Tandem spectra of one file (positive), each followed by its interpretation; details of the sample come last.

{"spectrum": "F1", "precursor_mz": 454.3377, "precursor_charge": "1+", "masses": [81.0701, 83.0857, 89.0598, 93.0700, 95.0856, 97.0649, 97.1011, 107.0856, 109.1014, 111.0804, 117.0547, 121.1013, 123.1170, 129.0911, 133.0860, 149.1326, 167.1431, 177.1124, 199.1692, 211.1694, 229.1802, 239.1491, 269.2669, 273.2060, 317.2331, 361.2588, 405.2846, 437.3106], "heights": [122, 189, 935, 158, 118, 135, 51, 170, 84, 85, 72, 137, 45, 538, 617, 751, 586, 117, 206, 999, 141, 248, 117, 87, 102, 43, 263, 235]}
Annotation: C22H48NO8+; most likely C22H44O8 as [M+NH4]+. No structure assigned. Confidence 1.00. Retention time: 9.6 min.
Assigned peaks: 81.0701: C6H9+; 83.0857: C6H11+; 89.0598: C4H9O2+; 93.0700: C7H9+; 95.0856: C7H11+; 97.0649: C6H9O+; 97.1011: C7H13+; 107.0856: C8H11+; 109.1014: C8H13+; 111.0804: C7H11O+; 117.0547: C5H9O3+; 121.1013: C9H13+; 123.1170: C9H15+; 129.0911: C7H13O2+; 133.0860: C6H13O3+; 149.1326: C11H17+; 167.1431: C11H19O+; 177.1124: C8H17O4+; 199.1692: C12H23O2+; 211.1694: C13H23O2+; 229.1802: C13H25O3+; 239.1491: C10H23O6+; 361.2588: C19H37O6+ (C3H11NO2 lost); 405.2846: C21H41O7+ (CH7NO lost); 437.3106: C22H45O8+ (NH3 lost)

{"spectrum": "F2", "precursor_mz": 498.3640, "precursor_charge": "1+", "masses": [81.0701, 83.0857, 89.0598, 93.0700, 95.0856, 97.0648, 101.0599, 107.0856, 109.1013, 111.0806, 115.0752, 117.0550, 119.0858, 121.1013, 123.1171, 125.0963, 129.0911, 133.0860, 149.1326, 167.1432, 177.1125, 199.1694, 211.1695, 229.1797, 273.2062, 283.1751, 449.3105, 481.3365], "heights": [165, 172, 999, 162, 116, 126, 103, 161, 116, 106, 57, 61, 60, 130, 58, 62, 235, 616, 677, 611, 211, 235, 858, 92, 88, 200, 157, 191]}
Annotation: C24H52NO9+; most likely C24H48O9 as [M+NH4]+. No structure assigned. Confidence 1.00. Retention time: 9.6 min.
Assigned peaks: 81.0701: C6H9+; 83.0857: C6H11+; 89.0598: C4H9O2+; 93.0700: C7H9+; 95.0856: C7H11+; 97.0648: C6H9O+; 101.0599: C5H9O2+; 107.0856: C8H11+; 109.1013: C8H13+; 111.0806: C7H11O+; 115.0752: C6H11O2+; 117.0550: C5H9O3+; 119.0858: C9H11+; 121.1013: C9H13+; 123.1171: C9H15+; 125.0963: C8H13O+; 129.0911: C7H13O2+; 133.0860: C6H13O3+; 149.1326: C11H17+; 167.1432: C11H19O+; 177.1125: C8H17O4+; 199.1694: C12H23O2+; 211.1695: C13H23O2+; 229.1797: C13H25O3+; 273.2062: C15H29O4+; 283.1751: C12H27O7+; 449.3105: C23H45O8+ (CH7NO lost); 481.3365: C24H49O9+ (NH3 lost)

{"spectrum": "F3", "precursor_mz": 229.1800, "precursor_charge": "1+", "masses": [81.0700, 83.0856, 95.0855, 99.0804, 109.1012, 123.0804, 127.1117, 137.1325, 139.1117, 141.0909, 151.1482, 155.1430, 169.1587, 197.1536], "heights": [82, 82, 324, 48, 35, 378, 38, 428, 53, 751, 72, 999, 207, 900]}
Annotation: Ion formula C13H25O3+; adduct and structure open. Confidence 1.00. Retention time: 9.6 min.
Assigned peaks: 81.0700: C6H9+; 83.0856: C6H11+; 95.0855: C7H11+; 99.0804: C6H11O+; 123.0804: C8H11O+; 137.1325: C10H17+ (C3H8O3 lost); 139.1117: C9H15O+ (C4H10O2 lost); 141.0909: C8H13O2+ (C5H12O lost); 151.1482: C11H19+ (C2H6O3 lost); 155.1430: C10H19O+ (C3H6O2 lost); 169.1587: C11H21O+ (C2H4O2 lost); 197.1536: C12H21O2+ (CH4O lost)

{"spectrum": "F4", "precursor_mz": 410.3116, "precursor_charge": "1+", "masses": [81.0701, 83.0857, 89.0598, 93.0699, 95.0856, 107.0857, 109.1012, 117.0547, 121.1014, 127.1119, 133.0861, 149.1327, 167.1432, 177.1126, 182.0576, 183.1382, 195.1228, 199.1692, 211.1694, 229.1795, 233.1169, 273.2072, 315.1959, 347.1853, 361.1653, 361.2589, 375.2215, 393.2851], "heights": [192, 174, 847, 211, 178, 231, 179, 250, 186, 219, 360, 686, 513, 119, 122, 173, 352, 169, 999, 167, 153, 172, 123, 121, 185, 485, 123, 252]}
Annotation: C20H44NO7+; most likely C20H40O7 as [M+NH4]+. No structure assigned. Confidence 0.97. Retention time: 9.6 min.
Assigned peaks: 81.0701: C6H9+; 83.0857: C6H11+; 89.0598: C4H9O2+; 93.0699: C7H9+; 95.0856: C7H11+; 107.0857: C8H11+; 109.1012: C8H13+; 117.0547: C5H9O3+; 121.1014: C9H13+; 127.1119: C8H15O+; 133.0861: C6H13O3+; 149.1327: C11H17+; 167.1432: C11H19O+; 177.1126: C8H17O4+; 183.1382: C11H19O2+; 195.1228: C8H19O5+; 199.1692: C12H23O2+; 211.1694: C13H23O2+; 361.2589: C19H37O6+ (CH7NO lost); 393.2851: C20H41O7+ (NH3 lost)

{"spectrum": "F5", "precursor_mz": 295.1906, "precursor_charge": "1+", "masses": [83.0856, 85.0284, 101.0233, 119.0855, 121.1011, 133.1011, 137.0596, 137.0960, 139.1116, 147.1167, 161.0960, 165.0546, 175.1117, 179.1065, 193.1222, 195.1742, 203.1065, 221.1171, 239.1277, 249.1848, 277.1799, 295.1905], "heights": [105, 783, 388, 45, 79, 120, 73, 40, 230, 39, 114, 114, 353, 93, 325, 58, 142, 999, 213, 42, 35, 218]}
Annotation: C17H27O4+; most likely C17H26O4 as [M+H]+. No structure assigned. Confidence 0.87. Retention time: 9.6 min.
Assigned peaks: 83.0856: C6H11+; 85.0284: C4H5O2+; 101.0233: C4H5O3+; 119.0855: C9H11+; 121.1011: C9H13+; 133.1011: C10H13+; 137.0596: C8H9O2+; 139.1116: C9H15O+; 161.0960: C11H13O+; 165.0546: C9H9O3+; 175.1117: C12H15O+; 179.1065: C11H15O2+; 193.1222: C12H17O2+; 195.1742: C13H23O+; 221.1171: C13H17O3+ (C4H10O lost); 239.1277: C13H19O4+ (C4H8 lost); 249.1848: C16H25O2+ (CH2O2 lost); 295.1905: precursor

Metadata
Source given for the study: environmental samples
Instrument: Q Exactive
Preparation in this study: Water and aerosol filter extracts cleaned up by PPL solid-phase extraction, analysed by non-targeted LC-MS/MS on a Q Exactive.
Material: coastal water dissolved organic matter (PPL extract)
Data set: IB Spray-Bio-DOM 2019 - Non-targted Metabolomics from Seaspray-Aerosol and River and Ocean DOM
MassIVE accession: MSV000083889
